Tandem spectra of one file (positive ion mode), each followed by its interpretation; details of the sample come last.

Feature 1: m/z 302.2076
mass = 143.1179 intensity = 100.0 assignment = C7H15N2O+ (C7H13NO3 lost)
mass = 72.0815 intensity = 73.2 assignment = C4H10N+
mass = 285.1237 intensity = 51.7
mass = 84.0814 intensity = 42.2 assignment = C5H10N+
mass = 195.0920 intensity = 40.5
mass = 86.0968 intensity = 33.9 assignment = C5H12N+
mass = 70.0659 intensity = 32.3 assignment = C4H8N+
mass = 171.1133 intensity = 31.3 assignment = C8H15N2O2+ (C6H13NO2 lost)
mass = 144.1014 intensity = 9.5 assignment = C7H14NO2+ (C7H14N2O2 lost)
mass = 231.1697 intensity = 8.9
mass = 129.1024 intensity = 8.6 assignment = C6H13N2O+ (C8H15NO3 lost)
mass = 110.0713 intensity = 8.2 assignment = C5H8N3+ (C9H20O4 lost)
mass = 84.0449 intensity = 7.9 assignment = C4H6NO+
mass = 132.1023 intensity = 7.7 assignment = C6H14NO2+ (C8H14N2O2 lost)
Annotation?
Likely formula C14H27N3O4 ([M+H]+, ion C14H28N3O4+). Confidence 0.94. tR 125 s.
Candidates for C14H27N3O4 [M+H]+, with the chance of each: 0.17 Ala-Val-Ile, CCC(C)C(NC(=O)C(NC(=O)C(C)N)C(C)C)C(=O)O; 0.12 Ala-Val-Leu, CC(C)CC(NC(=O)C(NC(=O)C(C)N)C(C)C)C(=O)O; 0.71 something else

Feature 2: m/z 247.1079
mass = 156.0809 intensity = 100.0 assignment = C11H10N+ (C2H5NO3 lost)
mass = 230.0808 intensity = 27.9 assignment = C13H12NO3+ (NH3 lost)
mass = 174.0914 intensity = 18.4 assignment = C11H12NO+ (C2H3NO2 lost)
mass = 188.0704 intensity = 16.8 assignment = C11H10NO2+ (C2H5NO lost)
mass = 170.0603 intensity = 15.9 assignment = C11H8NO+ (C2H7NO2 lost)
mass = 184.0760 intensity = 14.4 assignment = C12H10NO+ (CH5NO2 lost)
mass = 229.0971 intensity = 12.5 assignment = C13H13N2O2+ (H2O lost)
mass = 144.0803 intensity = 12.2 assignment = C10H10N+ (C3H5NO3 lost)
mass = 247.1064 intensity = 11.5 assignment = C13H15N2O3+ (precursor)
mass = 202.0872 intensity = 10.3 assignment = C12H12NO2+ (CH3NO lost)
mass = 130.0656 intensity = 8.3 assignment = C9H8N+ (C4H7NO3 lost)
mass = 146.0601 intensity = 8.1 assignment = C9H8NO+ (C4H7NO2 lost)
mass = 132.0810 intensity = 7.5 assignment = C9H10N+ (C4H5NO3 lost)
mass = 212.0708 intensity = 5.6 assignment = C13H10NO2+ (H2O + NH3 lost)
Which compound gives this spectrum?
Likely formula C13H14N2O3 ([M+H]+, ion C13H15N2O3+). Confidence 0.95. tR 79 s.
Candidates for C13H14N2O3 [M+H]+, with the chance of each: 0.43 O=C(O)C1Cc2c([nH]c3ccccc23)C(CO)N1; 0.04 2-amino-5-(1H-indol-3-yl)-4-oxopentanoic acid, NC(CC(=O)Cc1c[nH]c2ccccc12)C(=O)O; 0.53 something else

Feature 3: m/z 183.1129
mass = 183.1127 intensity = 100.0 assignment = C9H15N2O2+ (precursor)
mass = 165.1024 intensity = 98.1 assignment = C9H13N2O+ (H2O lost)
mass = 109.0764 intensity = 34.6 assignment = C6H9N2+ (C3H6O2 lost)
mass = 123.0919 intensity = 34.4 assignment = C7H11N2+ (C2H4O2 lost)
mass = 147.0915 intensity = 21.3 assignment = C9H11N2+ (2 H2O lost)
mass = 111.0558 intensity = 17.9 assignment = C5H7N2O+ (C4H8O lost)
mass = 84.0813 intensity = 17.2 assignment = C5H10N+ (C4H5NO2 lost)
mass = 135.0919 intensity = 13.5 assignment = C8H11N2+ (CH4O2 lost)
mass = 139.0862 intensity = 12.9 assignment = C7H11N2O+ (C2H4O lost)
mass = 139.9822 intensity = 12.8
mass = 113.9641 intensity = 11.9
mass = 136.0757 intensity = 11.1 assignment = C8H10NO+ (CH5NO lost)
mass = 70.0658 intensity = 10.7 assignment = C4H8N+ (C5H7NO2 lost)
mass = 116.9663 intensity = 8.9
Annotation?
Ion formula C9H15N2O2+; adduct and structure open. Confidence 0.97. tR 46 s.

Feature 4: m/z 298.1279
mass = 234.1122 intensity = 100.0 assignment = C13H16NO3+ (CH2O2 + H2O lost)
mass = 280.1175 intensity = 95.9 assignment = C14H18NO5+ (H2O lost)
mass = 262.1071 intensity = 73.1 assignment = C14H16NO4+ (2 H2O lost)
mass = 120.0810 intensity = 64.8 assignment = C8H10N+ (C6H10O6 lost)
mass = 84.0813 intensity = 49.2 assignment = C5H10N+
mass = 132.0807 intensity = 28.7 assignment = C9H10N+ (C5H10O6 lost)
mass = 70.0658 intensity = 25.4 assignment = C4H8N+
mass = 131.0579 intensity = 21.6
mass = 216.1016 intensity = 17.4 assignment = C13H14NO2+ (CH6O4 lost)
mass = 130.0862 intensity = 16.6 assignment = C6H12NO2+ (C8H8O4 lost)
mass = 252.1217 intensity = 14.0
mass = 166.0863 intensity = 13.4 assignment = C9H12NO2+ (C5H8O4 lost)
mass = 91.0547 intensity = 13.1 assignment = C7H7+
mass = 130.0654 intensity = 12.4 assignment = C9H8N+ (C5H12O6 lost)
What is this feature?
Likely formula C14H19NO6 ([M+H]+, ion C14H20NO6+). Class: Carboxylic acids and derivatives. Confidence 0.94. tR 32 s.
Candidates for C14H19NO6 [M+H]+, with the chance of each: 0.24 O=C(O)C(Cc1ccccc1)NCC1(O)OCC(O)C1O; 0.19 O=C(O)C(Cc1ccccc1)NCC(=O)C(O)C(O)CO; 0.57 something else

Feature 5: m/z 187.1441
mass = 145.1335 intensity = 100.0 assignment = C7H17N2O+ (C2H2O lost)
mass = 128.1071 intensity = 74.0 assignment = C7H14NO+ (C2H5NO lost)
mass = 86.0969 intensity = 65.5 assignment = C5H12N+ (C4H7NO2 lost)
mass = 187.1440 intensity = 26.9 assignment = C9H19N2O2+ (precursor)
mass = 70.0657 intensity = 22.2 assignment = C4H8N+ (C5H11NO2 lost)
mass = 146.0598 intensity = 11.4
mass = 72.0814 intensity = 11.3 assignment = C4H10N+ (C5H9NO2 lost)
mass = 84.0812 intensity = 11.3 assignment = C5H10N+ (C4H9NO2 lost)
mass = 114.0913 intensity = 10.4 assignment = C6H12NO+ (C3H7NO lost)
mass = 142.0863 intensity = 8.7 assignment = C7H12NO2+ (C2H7N lost)
mass = 84.0449 intensity = 7.7 assignment = C4H6NO+ (C5H13NO lost)
mass = 72.0451 intensity = 6.4 assignment = C3H6NO+ (C6H13NO lost)
mass = 142.1228 intensity = 5.7 assignment = C8H16NO+ (CH3NO lost)
mass = 131.1183 intensity = 5.2 assignment = C6H15N2O+ (C3H4O lost)
Identity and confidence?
Ion formula C9H19N2O2+; adduct and structure open. Class: Carboxylic acids and derivatives. May be an in-source fragment. Confidence 1.00. tR 40 s.

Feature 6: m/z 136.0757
mass = 91.0547 intensity = 100.0 assignment = C7H7+ (CH3NO lost)
mass = 136.0758 intensity = 85.8 assignment = C8H10NO+ (precursor)
mass = 119.0494 intensity = 49.3 assignment = C8H7O+ (NH3 lost)
mass = 118.0653 intensity = 9.7 assignment = C8H8N+ (H2O lost)
mass = 108.0811 intensity = 9.7 assignment = C7H10N+ (CO lost)
mass = 109.0649 intensity = 9.1 assignment = C7H9O+ (HCN lost)
mass = 107.0496 intensity = 9.1 assignment = C7H7O+ (CH3N lost)
mass = 56.9656 intensity = 8.9
mass = 55.9351 intensity = 7.7
mass = 79.0547 intensity = 6.5 assignment = C6H7+ (C2H3NO lost)
mass = 92.0579 intensity = 6.1
mass = 80.0502 intensity = 4.9 assignment = C5H6N+ (C3H4O lost)
mass = 81.0707 intensity = 3.6
mass = 65.9002 intensity = 3.2
Best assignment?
Ion formula C8H10NO+; adduct and structure open. Confidence 1.00. tR 35 s.

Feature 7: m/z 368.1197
mass = 252.0723 intensity = 100.0 assignment = C9H10N5O4+ (C5H8O3 lost)
mass = 84.0814 intensity = 23.5 assignment = C5H10N+
mass = 110.0712 intensity = 15.6 assignment = C5H8N3+
mass = 70.0658 intensity = 11.9 assignment = C4H8N+
mass = 162.0773 intensity = 10.4
mass = 136.0618 intensity = 10.1 assignment = C5H6N5+
mass = 206.0673 intensity = 9.6 assignment = C8H8N5O2+ (C6H10O5 lost)
mass = 253.0759 intensity = 9.5
mass = 234.0621 intensity = 9.3
mass = 116.0709 intensity = 8.9 assignment = C5H10NO2+
mass = 188.0564 intensity = 8.5
mass = 72.0815 intensity = 7.4 assignment = C4H10N+
mass = 117.0548 intensity = 7.0 assignment = C5H9O3+
mass = 120.0804 intensity = 5.6 assignment = C8H10N+
What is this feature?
Likely formula C14H17N5O7 ([M+H]+, ion C14H18N5O7+). Class: Purine nucleosides. Confidence 0.97. tR 40 s.
Candidates for C14H17N5O7 [M+H]+, with the chance of each: 0.22 O=C(O)CC(Nc1ncnc2c1ncn2C1CC(O)C(CO)O1)C(=O)O (in silico); 0.78 something else

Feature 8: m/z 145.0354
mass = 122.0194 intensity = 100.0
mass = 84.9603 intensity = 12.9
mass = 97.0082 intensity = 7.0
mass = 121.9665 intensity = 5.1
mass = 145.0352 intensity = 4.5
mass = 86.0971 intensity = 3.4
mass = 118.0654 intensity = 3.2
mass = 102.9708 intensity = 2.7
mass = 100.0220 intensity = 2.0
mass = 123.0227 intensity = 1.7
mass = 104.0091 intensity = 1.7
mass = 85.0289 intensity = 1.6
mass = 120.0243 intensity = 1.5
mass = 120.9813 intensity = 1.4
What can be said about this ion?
No annotation. tR 121 s.

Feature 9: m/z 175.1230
mass = 175.1229 intensity = 100.0 assignment = C11H15N2+ (precursor)
mass = 148.1120 intensity = 33.1 assignment = C10H14N+ (HCN lost)
mass = 158.0964 intensity = 15.8 assignment = C11H12N+ (NH3 lost)
mass = 94.0656 intensity = 7.9 assignment = C6H8N+ (C5H7N lost)
mass = 143.0731 intensity = 2.0
mass = 149.1157 intensity = 1.9
mass = 160.0994 intensity = 1.8
mass = 134.0964 intensity = 1.6 assignment = C9H12N+ (C2H3N lost)
mass = 132.0808 intensity = 1.5 assignment = C9H10N+ (C2H5N lost)
mass = 146.0965 intensity = 1.3
mass = 120.0809 intensity = 1.2
mass = 82.0656 intensity = 1.0
mass = 70.0658 intensity = 0.9
mass = 147.0916 intensity = 0.8
Best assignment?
Ion formula C11H15N2+; adduct and structure open. Confidence 0.97. tR 39 s.

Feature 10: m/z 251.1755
mass = 251.1750 intensity = 100.0 assignment = C14H23N2O2+ (precursor)
mass = 84.0815 intensity = 11.2 assignment = C5H10N+ (C9H13NO2 lost)
mass = 151.1228 intensity = 10.9 assignment = C9H15N2+ (C5H8O2 lost)
mass = 70.0658 intensity = 5.8 assignment = C4H8N+ (C10H15NO2 lost)
mass = 86.0970 intensity = 5.7 assignment = C5H12N+ (C9H11NO2 lost)
mass = 51.0279 intensity = 4.3
mass = 97.1336 intensity = 4.0
Best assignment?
Ion formula C14H23N2O2+; adduct and structure open. Confidence 0.95. tR 108 s.

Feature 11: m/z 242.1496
mass = 83.0609 intensity = 100.0 assignment = C4H7N2+ (C7H13NO3 lost)
mass = 242.1497 intensity = 70.8 assignment = C11H20N3O3+ (precursor)
mass = 86.0969 intensity = 48.3 assignment = C5H12N+ (C6H8N2O3 lost)
mass = 224.0912 intensity = 40.1
mass = 84.0450 intensity = 34.2 assignment = C4H6NO+ (C7H14N2O2 lost)
mass = 197.1286 intensity = 28.1 assignment = C10H17N2O2+ (CH3NO lost)
mass = 132.1020 intensity = 26.0 assignment = C6H14NO2+ (C5H6N2O lost)
mass = 196.1444 intensity = 26.0 assignment = C10H18N3O+ (CH2O2 lost)
mass = 180.1018 intensity = 20.2 assignment = C10H14NO2+ (CH6N2O lost)
mass = 129.0659 intensity = 11.4 assignment = C5H9N2O2+ (C6H11NO lost)
mass = 70.0658 intensity = 9.9 assignment = C4H8N+ (C7H12N2O3 lost)
mass = 84.0812 intensity = 9.6 assignment = C5H10N+ (C6H10N2O3 lost)
mass = 114.0552 intensity = 7.7 assignment = C5H8NO2+ (C6H12N2O lost)
mass = 112.0372 intensity = 4.7
What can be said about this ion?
Ion formula C11H20N3O3+; adduct and structure open. Class: Carboxylic acids and derivatives. Confidence 0.99. tR 35 s.
Candidates, with the chance of each: 0.08 Gln-Leu, CC(C)CC(NC(=O)C(N)CCC(N)=O)C(=O)O as [M+H-H2O]+; 0.06 CC(C)CC1NC(=O)C(CCC(N)=O)NC1=O as [M+H]+; 0.03 Gln-Ile, CCC(C)C(NC(=O)C(N)CCC(N)=O)C(=O)O as [M+H-H2O]+; 0.83 something else

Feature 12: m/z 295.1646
mass = 295.1648 intensity = 100.0 assignment = C15H23N2O4+ (precursor)
mass = 120.0809 intensity = 73.9 assignment = C8H10N+ (C7H13NO4 lost)
mass = 84.0814 intensity = 44.5 assignment = C5H10N+
mass = 101.0601 intensity = 16.6 assignment = C5H9O2+ (C10H14N2O2 lost)
mass = 130.0863 intensity = 15.1 assignment = C6H12NO2+ (C9H11NO2 lost)
mass = 86.0970 intensity = 14.9 assignment = C5H12N+
mass = 70.0657 intensity = 11.6 assignment = C4H8N+
mass = 177.1021 intensity = 11.1 assignment = C10H13N2O+ (C5H10O3 lost)
mass = 72.0812 intensity = 9.6 assignment = C4H10N+
mass = 55.0549 intensity = 9.6 assignment = C4H7+
mass = 83.0495 intensity = 7.7 assignment = C5H7O+
mass = 195.1131 intensity = 7.4 assignment = C10H15N2O2+ (C5H8O2 lost)
mass = 148.0602 intensity = 6.9 assignment = C5H10NO4+ (C10H13N lost)
mass = 129.1025 intensity = 6.5 assignment = C6H13N2O+ (C9H10O3 lost)
What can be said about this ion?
Ion formula C15H23N2O4+; adduct and structure open. Confidence 0.97. tR 35 s.
Candidates for C15H22N2O4 [M+H]+, with the chance of each: 0.12 NCCCCC(NC(Cc1ccccc1)C(=O)O)C(=O)O; 0.88 something else

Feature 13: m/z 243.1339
mass = 86.0970 intensity = 100.0 assignment = C5H12N+ (C6H7NO4 lost)
mass = 84.0450 intensity = 61.9 assignment = C4H6NO+ (C7H13NO3 lost)
mass = 132.1020 intensity = 57.8 assignment = C6H14NO2+ (C5H5NO2 lost)
mass = 197.1285 intensity = 52.1 assignment = C10H17N2O2+ (CH2O2 lost)
mass = 83.0610 intensity = 21.1 assignment = C4H7N2+ (C7H12O4 lost)
mass = 243.1340 intensity = 11.9 assignment = C11H19N2O4+ (precursor)
mass = 129.0659 intensity = 9.6 assignment = C5H9N2O2+ (C6H10O2 lost)
mass = 84.0813 intensity = 7.2 assignment = C5H10N+ (C6H9NO4 lost)
mass = 224.0911 intensity = 7.1
mass = 141.0658 intensity = 5.6 assignment = C6H9N2O2+ (C5H10O2 lost)
mass = 70.0658 intensity = 4.5 assignment = C4H8N+ (C7H11NO4 lost)
mass = 180.1013 intensity = 4.0 assignment = C10H14NO2+ (CH5NO2 lost)
mass = 196.1449 intensity = 3.6
mass = 225.1235 intensity = 3.4
What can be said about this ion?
Ion formula C11H19N2O4+; adduct and structure open. Class: Carboxylic acids and derivatives. Confidence 1.00. tR 37 s.

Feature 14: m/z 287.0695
mass = 184.0426 intensity = 100.0 assignment = C8H10NO2S+ (C3H5NO3 lost)
mass = 287.0695 intensity = 56.9 assignment = C11H15N2O5S+ (precursor)
mass = 84.0814 intensity = 41.5 assignment = C5H10N+
mass = 259.0751 intensity = 41.5 assignment = C10H15N2O4S+ (CO lost)
mass = 138.0374 intensity = 27.7 assignment = C7H8NS+ (C4H7NO5 lost)
mass = 70.0658 intensity = 25.1 assignment = C4H8N+
mass = 86.0970 intensity = 23.4 assignment = C5H12N+
mass = 241.0635 intensity = 17.8
mass = 126.0550 intensity = 14.2 assignment = C6H8NO2+ (C5H7NO3S lost)
mass = 72.0813 intensity = 12.8 assignment = C4H10N+
mass = 156.0474 intensity = 9.6 assignment = C7H10NOS+ (C4H5NO4 lost)
mass = 116.0165 intensity = 8.6 assignment = C4H6NOS+ (C7H9NO4 lost)
mass = 98.0605 intensity = 7.9 assignment = C5H8NO+ (C6H7NO4S lost)
mass = 229.0633 intensity = 7.7
Annotation?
Ion formula C11H15N2O5S+; adduct and structure open. Confidence 0.99. tR 37 s.

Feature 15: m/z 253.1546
mass = 253.1540 intensity = 100.0 assignment = C13H21N2O3+ (precursor)
mass = 208.1335 intensity = 58.2 assignment = C12H18NO2+ (CH3NO lost)
mass = 124.0760 intensity = 39.1 assignment = C7H10NO+ (C6H11NO2 lost)
mass = 84.0813 intensity = 34.8 assignment = C5H10N+ (C8H11NO3 lost)
mass = 160.1125 intensity = 26.7 assignment = C11H14N+ (C2H7NO3 lost)
mass = 154.0497 intensity = 22.7 assignment = C7H8NO3+ (C6H13N lost)
mass = 140.0344 intensity = 16.7 assignment = C6H6NO3+ (C7H15N lost)
mass = 136.0757 intensity = 10.2 assignment = C8H10NO+ (C5H11NO2 lost)
mass = 148.1118 intensity = 9.0 assignment = C10H14N+ (C3H7NO3 lost)
mass = 70.0657 intensity = 8.9 assignment = C4H8N+ (C9H13NO3 lost)
mass = 110.0715 intensity = 8.2
mass = 86.0972 intensity = 7.1 assignment = C5H12N+ (C8H9NO3 lost)
mass = 101.0603 intensity = 6.6 assignment = C5H9O2+ (C8H12N2O lost)
mass = 152.0712 intensity = 4.8 assignment = C8H10NO2+ (C5H11NO lost)
Best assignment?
Tentative composition C13H21N2O3+. Confidence 0.57. tR 63 s.

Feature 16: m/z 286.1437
mass = 286.1438 intensity = 100.0 assignment = C17H20NO3+ (precursor)
mass = 186.0913 intensity = 60.1 assignment = C12H12NO+ (C5H8O2 lost)
mass = 101.0602 intensity = 14.7 assignment = C5H9O2+ (C12H11NO lost)
mass = 55.0550 intensity = 10.3 assignment = C4H7+
mass = 84.0812 intensity = 7.4 assignment = C5H10N+
mass = 83.0496 intensity = 6.0 assignment = C5H7O+
mass = 70.0658 intensity = 3.7 assignment = C4H8N+
mass = 72.0814 intensity = 3.6 assignment = C4H10N+
mass = 86.0969 intensity = 3.5 assignment = C5H12N+
mass = 116.0707 intensity = 2.4 assignment = C5H10NO2+ (C12H10O lost)
mass = 187.0945 intensity = 2.4
mass = 269.0917 intensity = 1.9
mass = 59.0499 intensity = 1.6
mass = 140.0708 intensity = 1.3
Identity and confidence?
Ion formula C17H20NO3+; adduct and structure open. Confidence 1.00. tR 128 s.

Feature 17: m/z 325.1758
mass = 325.1750 intensity = 100.0 assignment = C16H25N2O5+ (precursor)
mass = 207.1124 intensity = 43.9 assignment = C11H15N2O2+ (C5H10O3 lost)
mass = 70.0659 intensity = 11.7 assignment = C4H8N+
mass = 84.0813 intensity = 11.6 assignment = C5H10N+
mass = 101.0600 intensity = 9.5 assignment = C5H9O2+
mass = 86.0968 intensity = 7.5 assignment = C5H12N+
mass = 118.9656 intensity = 6.7
mass = 53.9310 intensity = 5.4
Annotation?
Ion formula C16H25N2O5+; adduct and structure open. Confidence 0.97. tR 100 s.

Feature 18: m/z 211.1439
mass = 211.1441 intensity = 100.0 assignment = C11H19N2O2+ (precursor)
mass = 84.0813 intensity = 35.3 assignment = C5H10N+ (C6H9NO2 lost)
mass = 89.0426 intensity = 34.2
mass = 86.0970 intensity = 28.0 assignment = C5H12N+ (C6H7NO2 lost)
mass = 150.1277 intensity = 23.7 assignment = C10H16N+ (CH3NO2 lost)
mass = 194.0925 intensity = 20.5
mass = 148.1120 intensity = 20.1 assignment = C10H14N+ (CH5NO2 lost)
mass = 94.0657 intensity = 17.0 assignment = C6H8N+ (C5H11NO2 lost)
mass = 194.1173 intensity = 15.6 assignment = C11H16NO2+ (NH3 lost)
mass = 166.1228 intensity = 13.2 assignment = C10H16NO+ (CH3NO lost)
mass = 70.0658 intensity = 9.2 assignment = C4H8N+ (C7H11NO2 lost)
mass = 82.0658 intensity = 8.9 assignment = C5H8N+ (C6H11NO2 lost)
mass = 150.0916 intensity = 8.4 assignment = C9H12NO+ (C2H7NO lost)
mass = 193.9299 intensity = 7.8
Which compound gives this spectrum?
Ion formula C11H19N2O2+; adduct and structure open. Confidence 0.98. tR 48 s.

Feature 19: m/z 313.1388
mass = 84.0813 intensity = 100.0 assignment = C5H10N+
mass = 70.0658 intensity = 75.5 assignment = C4H8N+
mass = 295.1286 intensity = 68.9 assignment = C14H19N2O5+ (H2O lost)
mass = 178.0860 intensity = 56.7 assignment = C10H12NO2+ (C4H9NO4 lost)
mass = 206.0812 intensity = 51.9 assignment = C11H12NO3+ (C3H9NO3 lost)
mass = 224.0909 intensity = 42.3
mass = 313.1414 intensity = 35.6 assignment = C14H21N2O6+ (precursor)
mass = 116.0707 intensity = 27.3 assignment = C5H10NO2+ (C9H11NO4 lost)
mass = 236.0921 intensity = 27.3 assignment = C12H14NO4+ (C2H7NO2 lost)
mass = 130.0863 intensity = 26.7 assignment = C6H12NO2+ (C8H9NO4 lost)
mass = 86.0970 intensity = 26.3 assignment = C5H12N+
mass = 196.1446 intensity = 26.2
mass = 213.1236 intensity = 22.8 assignment = C10H17N2O3+ (C4H4O3 lost)
mass = 150.0914 intensity = 22.5 assignment = C9H12NO+ (C5H9NO5 lost)
What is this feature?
Tentative composition C14H21N2O6+. Confidence 0.89. tR 34 s.

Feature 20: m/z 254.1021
mass = 154.0498 intensity = 100.0 assignment = C7H8NO3+ (C5H8O2 lost)
mass = 140.0341 intensity = 99.8 assignment = C6H6NO3+ (C6H10O2 lost)
mass = 84.0813 intensity = 36.3 assignment = C5H10N+ (C7H6O5 lost)
mass = 101.0601 intensity = 31.6 assignment = C5H9O2+ (C7H7NO3 lost)
mass = 254.1026 intensity = 29.4 assignment = C12H16NO5+ (precursor)
mass = 136.0754 intensity = 20.6 assignment = C8H10NO+ (C4H6O4 lost)
mass = 55.0550 intensity = 20.5 assignment = C4H7+ (C8H9NO5 lost)
mass = 134.0963 intensity = 20.3 assignment = C9H12N+ (C3H4O5 lost)
mass = 236.1275 intensity = 14.7
mass = 235.1437 intensity = 13.4
mass = 192.1011 intensity = 10.3
mass = 112.0396 intensity = 8.5 assignment = C5H6NO2+ (C7H10O3 lost)
mass = 100.0761 intensity = 8.0 assignment = C5H10NO+ (C7H6O4 lost)
mass = 209.1280 intensity = 7.5
Identity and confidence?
Ion formula C12H16NO5+; adduct and structure open. Confidence 0.99. tR 58 s.

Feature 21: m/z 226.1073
mass = 226.1071 intensity = 100.0 assignment = C11H16NO4+ (precursor)
mass = 126.0551 intensity = 62.1 assignment = C6H8NO2+ (C5H8O2 lost)
mass = 101.0600 intensity = 28.1 assignment = C5H9O2+ (C6H7NO2 lost)
mass = 55.0550 intensity = 18.1 assignment = C4H7+ (C7H9NO4 lost)
mass = 83.0497 intensity = 7.3 assignment = C5H7O+ (C6H9NO3 lost)
mass = 207.1124 intensity = 4.5
mass = 84.0812 intensity = 3.8 assignment = C5H10N+ (C6H6O4 lost)
mass = 161.1072 intensity = 3.5
mass = 86.0967 intensity = 3.3 assignment = C5H12N+ (C6H4O4 lost)
mass = 59.0499 intensity = 2.3
mass = 208.1125 intensity = 1.5
mass = 127.0581 intensity = 1.5
mass = 208.0945 intensity = 1.5
mass = 127.0388 intensity = 1.2
Which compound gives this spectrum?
Likely formula C11H15NO4 ([M+H]+, ion C11H16NO4+). Confidence 0.94. tR 53 s.
Candidates for C11H15NO4 [M+H]+, with the chance of each: 0.17 5-(3-hydroxy-2-methyl-4-oxo-1-pyridinyl)pentanoic acid, Cc1c(O)c(=O)ccn1CCCCC(=O)O; 0.06 Cc1cc(O)cc(=O)n1CCCCC(=O)O (in silico); 0.77 something else

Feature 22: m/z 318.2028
mass = 159.1128 intensity = 100.0 assignment = C7H15N2O2+ (C7H13NO3 lost)
mass = 72.0814 intensity = 26.0 assignment = C4H10N+
mass = 187.1077 intensity = 25.6 assignment = C8H15N2O3+ (C6H13NO2 lost)
mass = 84.0812 intensity = 22.9 assignment = C5H10N+
mass = 86.0970 intensity = 22.6 assignment = C5H12N+
mass = 173.1285 intensity = 11.7 assignment = C8H17N2O2+ (C6H11NO3 lost)
mass = 87.0561 intensity = 10.9 assignment = C3H7N2O+
mass = 60.0452 intensity = 10.3 assignment = C2H6NO+
mass = 70.0659 intensity = 8.6 assignment = C4H8N+
mass = 277.1281 intensity = 6.9
mass = 114.0910 intensity = 6.1 assignment = C6H12NO+
mass = 129.1024 intensity = 5.8 assignment = C6H13N2O+ (C8H15NO4 lost)
mass = 132.1021 intensity = 5.4 assignment = C6H14NO2+ (C8H14N2O3 lost)
mass = 211.8885 intensity = 4.5
What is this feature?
Likely formula C14H27N3O5 ([M+H]+, ion C14H28N3O5+). Class: Carboxylic acids and derivatives. Confidence 0.97. tR 122 s.
Candidates for C14H27N3O5 [M+H]+, with the chance of each: 0.15 Ser-Val-Leu, CC(C)CC(NC(=O)C(NC(=O)C(N)CO)C(C)C)C(=O)O; 0.12 Ser-Val-Ile, CCC(C)C(NC(=O)C(NC(=O)C(N)CO)C(C)C)C(=O)O; 0.73 something else

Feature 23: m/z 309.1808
mass = 309.1809 intensity = 100.0 assignment = C16H25N2O4+ (precursor)
mass = 84.0813 intensity = 35.4 assignment = C5H10N+
mass = 70.0659 intensity = 16.9 assignment = C4H8N+
mass = 86.0969 intensity = 10.5 assignment = C5H12N+
mass = 72.0816 intensity = 9.2 assignment = C4H10N+
mass = 116.0707 intensity = 8.2 assignment = C5H10NO2+ (C11H15NO2 lost)
mass = 213.1230 intensity = 7.8 assignment = C10H17N2O3+ (C6H8O lost)
mass = 130.0866 intensity = 7.8 assignment = C6H12NO2+ (C10H13NO2 lost)
mass = 123.0794 intensity = 7.3
mass = 120.0810 intensity = 5.3 assignment = C8H10N+ (C8H15NO4 lost)
mass = 291.1691 intensity = 4.8
mass = 166.0976 intensity = 4.6
mass = 134.0963 intensity = 4.2 assignment = C9H12N+ (C7H13NO4 lost)
mass = 129.1025 intensity = 4.2 assignment = C6H13N2O+ (C10H12O3 lost)
Which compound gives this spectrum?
Ion formula C16H25N2O4+; adduct and structure open. Confidence 0.98. tR 38 s.

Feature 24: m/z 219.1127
mass = 175.1230 intensity = 100.0 assignment = C11H15N2+ (CO2 lost)
mass = 219.1127 intensity = 61.1 assignment = C12H15N2O2+ (precursor)
mass = 158.0964 intensity = 57.8 assignment = C11H12N+ (CH3NO2 lost)
mass = 94.0656 intensity = 26.0 assignment = C6H8N+ (C6H7NO2 lost)
mass = 202.1436 intensity = 25.7
mass = 173.1072 intensity = 17.5 assignment = C11H13N2+ (CH2O2 lost)
mass = 119.0606 intensity = 15.0 assignment = C7H7N2+ (C5H8O2 lost)
mass = 60.0451 intensity = 10.8 assignment = C2H6NO+ (C10H9NO lost)
mass = 90.0555 intensity = 9.7 assignment = C3H8NO2+ (C9H7N lost)
mass = 132.1021 intensity = 9.0
mass = 86.0970 intensity = 8.9
mass = 143.0728 intensity = 8.5
mass = 160.0992 intensity = 7.8
mass = 146.0810 intensity = 7.3
Which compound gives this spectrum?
Likely formula C12H14N2O2 ([M+H]+, ion C12H15N2O2+). Confidence 0.77. tR 39 s.

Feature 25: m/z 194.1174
mass = 194.1176 intensity = 100.0 assignment = C11H16NO2+ (precursor)
mass = 135.0441 intensity = 29.7 assignment = C8H7O2+ (C3H9N lost)
mass = 58.0659 intensity = 9.4 assignment = C3H8N+ (C8H8O2 lost)
mass = 148.1120 intensity = 6.7 assignment = C10H14N+ (CH2O2 lost)
mass = 84.0814 intensity = 6.4 assignment = C5H10N+ (C6H6O2 lost)
mass = 153.0548 intensity = 5.3
mass = 188.9247 intensity = 4.9
mass = 176.1067 intensity = 4.5 assignment = C11H14NO+ (H2O lost)
mass = 166.0725 intensity = 3.0
mass = 148.0758 intensity = 3.0 assignment = C9H10NO+ (C2H6O lost)
mass = 107.0494 intensity = 2.8 assignment = C7H7O+ (C4H9NO lost)
mass = 94.0656 intensity = 2.0 assignment = C6H8N+ (C5H8O2 lost)
mass = 70.0659 intensity = 1.9 assignment = C4H8N+ (C7H8O2 lost)
mass = 135.0917 intensity = 1.9
Annotation?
Likely formula C11H15NO2 ([M+H]+, ion C11H16NO2+). Confidence 0.90. tR 38 s.

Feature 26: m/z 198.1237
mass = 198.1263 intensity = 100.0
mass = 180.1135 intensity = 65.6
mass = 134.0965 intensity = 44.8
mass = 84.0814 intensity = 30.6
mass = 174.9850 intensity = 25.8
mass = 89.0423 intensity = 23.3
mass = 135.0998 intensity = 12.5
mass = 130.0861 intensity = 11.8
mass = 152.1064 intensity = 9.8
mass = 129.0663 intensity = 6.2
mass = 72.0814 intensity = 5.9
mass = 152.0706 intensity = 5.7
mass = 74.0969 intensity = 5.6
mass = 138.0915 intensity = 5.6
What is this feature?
No annotation. tR 56 s.

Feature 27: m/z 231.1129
mass = 158.0963 intensity = 100.0 assignment = C11H12N+ (C2H3NO2 lost)
mass = 188.0706 intensity = 41.9 assignment = C11H10NO2+ (C2H5N lost)
mass = 214.0865 intensity = 27.9 assignment = C13H12NO2+ (NH3 lost)
mass = 130.0653 intensity = 26.7 assignment = C9H8N+ indolylmethyl (quinolinium)
mass = 146.0599 intensity = 19.5 assignment = C9H8NO+ (C4H7NO lost)
mass = 168.0804 intensity = 17.2 assignment = C12H10N+ (CH5NO2 lost)
mass = 231.1129 intensity = 14.3 assignment = C13H15N2O2+ (precursor)
mass = 144.0805 intensity = 9.7 assignment = C10H10N+ (C3H5NO2 lost)
mass = 159.1011 intensity = 4.5
mass = 154.0652 intensity = 4.5 assignment = C11H8N+ (C2H7NO2 lost)
mass = 102.0554 intensity = 3.6 assignment = C4H8NO2+ (C9H7N lost)
mass = 133.0316 intensity = 3.5
mass = 200.8882 intensity = 3.4
mass = 56.0501 intensity = 3.3 assignment = C3H6N+ (C10H9NO2 lost)
What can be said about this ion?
C13H14N2O2, seen as [M+H]+. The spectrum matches Tetrahydroharman-3-carboxylic acid, CC1NC(C(=O)O)Cc2c1[nH]c1ccccc21 (MSI level 2). Belongs to Alkaloids and derivatives > Harmala alkaloids. tR 106 s.

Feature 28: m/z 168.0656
mass = 140.0705 intensity = 100.0 assignment = C7H10NO2+ (CO lost)
mass = 69.0706 intensity = 99.8 assignment = C5H9+ (C3HNO3 lost)
mass = 140.0341 intensity = 87.5 assignment = C6H6NO3+ (C2H4 lost)
mass = 168.0653 intensity = 48.0 assignment = C8H10NO3+ (precursor)
mass = 112.0760 intensity = 42.5 assignment = C6H10NO+ (C2O2 lost)
mass = 70.0658 intensity = 31.8 assignment = C4H8N+ (C4H2O3 lost)
mass = 126.0551 intensity = 19.4 assignment = C6H8NO2+ (C2H2O lost)
mass = 84.0812 intensity = 18.6 assignment = C5H10N+ (C3O3 lost)
mass = 97.0653 intensity = 13.8 assignment = C6H9O+ (C2HNO2 lost)
mass = 95.0494 intensity = 12.6 assignment = C6H7O+ (C2H3NO2 lost)
mass = 141.0377 intensity = 11.8
mass = 121.0840 intensity = 10.5
mass = 122.0602 intensity = 10.3 assignment = C7H8NO+ (CH2O2 lost)
mass = 125.0712 intensity = 9.9
What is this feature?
Ion formula C8H10NO3+; adduct and structure open. Confidence 0.99. tR 42 s.

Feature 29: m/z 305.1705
mass = 100.0760 intensity = 100.0 assignment = C5H10NO+
mass = 146.0812 intensity = 64.5 assignment = C6H12NO3+ (C7H13NO3 lost)
mass = 259.1653 intensity = 28.6 assignment = C12H23N2O4+ (CH2O2 lost)
mass = 84.0813 intensity = 22.2 assignment = C5H10N+
mass = 187.0867 intensity = 17.5 assignment = C11H11N2O+ (C2H14O5 lost)
mass = 86.0970 intensity = 16.2 assignment = C5H12N+
mass = 145.0971 intensity = 13.6 assignment = C6H13N2O2+ (C7H12O4 lost)
mass = 116.0708 intensity = 13.1 assignment = C5H10NO2+ (C8H15NO4 lost)
mass = 101.0599 intensity = 12.6 assignment = C5H9O2+
mass = 132.1018 intensity = 11.6 assignment = C6H14NO2+ (C7H11NO4 lost)
mass = 173.0924 intensity = 11.3 assignment = C7H13N2O3+ (C6H12O3 lost)
mass = 55.0550 intensity = 9.1 assignment = C4H7+
mass = 72.0815 intensity = 7.3 assignment = C4H10N+
mass = 74.0607 intensity = 7.2 assignment = C3H8NO+
Best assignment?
Likely formula C13H24N2O6 ([M+H]+, ion C13H25N2O6+). Class: Carboxylic acids and derivatives. Confidence 0.97. tR 53 s.
Candidates for C13H24N2O6 [M+H]+, with the chance of each: 0.05 CCC(C)C(NC(=O)C(NC(C)C(=O)O)C(C)O)C(=O)O (in silico); 0.05 CCC(C)C(NC(=O)C(C)NC(C(=O)O)C(C)O)C(=O)O (in silico); 0.90 something else

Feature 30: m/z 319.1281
mass = 301.1179 intensity = 100.0 assignment = C16H17N2O4+ (H2O lost)
mass = 211.0865 intensity = 82.2 assignment = C13H11N2O+ (C3H8O4 lost)
mass = 319.1288 intensity = 77.5 assignment = C16H19N2O5+ (precursor)
mass = 84.0813 intensity = 22.3 assignment = C5H10N+
mass = 223.0861 intensity = 11.9 assignment = C14H11N2O+ (C2H8O4 lost)
mass = 70.0658 intensity = 11.7 assignment = C4H8N+
mass = 86.0970 intensity = 11.6 assignment = C5H12N+
mass = 302.1210 intensity = 10.4
mass = 116.0707 intensity = 7.6 assignment = C5H10NO2+
mass = 212.0898 intensity = 6.7
mass = 101.0599 intensity = 5.4 assignment = C5H9O2+
mass = 130.0862 intensity = 4.8 assignment = C6H12NO2+ (C10H7NO3 lost)
mass = 72.0813 intensity = 4.6 assignment = C4H10N+
mass = 241.0956 intensity = 4.6
What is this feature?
Likely formula C16H18N2O5 ([M+H]+, ion C16H19N2O5+). Confidence 0.80. tR 35 s.
Candidates for C16H18N2O5 [M+H]+, with the chance of each: 0.11 1-(9H-pyrido[3,4-b]indol-1-yl)pentane-1,2,3,4,5-pentol, OCC(O)C(O)C(O)C(O)c1nccc2c1[nH]c1ccccc12 (in silico); 0.06 OCc1cc2c([nH]c3ccccc32)c(C(O)C(O)C(O)CO)n1; 0.04 1-(1H-perimidin-2-yl)pentane-1,2,3,4,5-pentol, OCC(O)C(O)C(O)C(O)C1=Nc2cccc3cccc(c23)N1; 0.79 something else

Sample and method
Source: Rattus norvegicus
Instrument: Q Exactive
Study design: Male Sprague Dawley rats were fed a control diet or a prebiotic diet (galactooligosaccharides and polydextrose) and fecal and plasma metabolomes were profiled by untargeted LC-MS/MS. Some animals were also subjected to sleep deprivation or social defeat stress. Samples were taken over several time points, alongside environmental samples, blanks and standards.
Sample metadata: treatment: prebiotic diet (GOS and polydextrose); extract: methanol-water methanol-water (1:1); strain: Sprague Dawley; latitude and longitude as deposited: 42.06 N, 87.67 W; method: C18 reverse phase, positive mode, Q Exactive; material: feces; time: time point 1
Project: ONR Primary - Stool and Plasma
MassIVE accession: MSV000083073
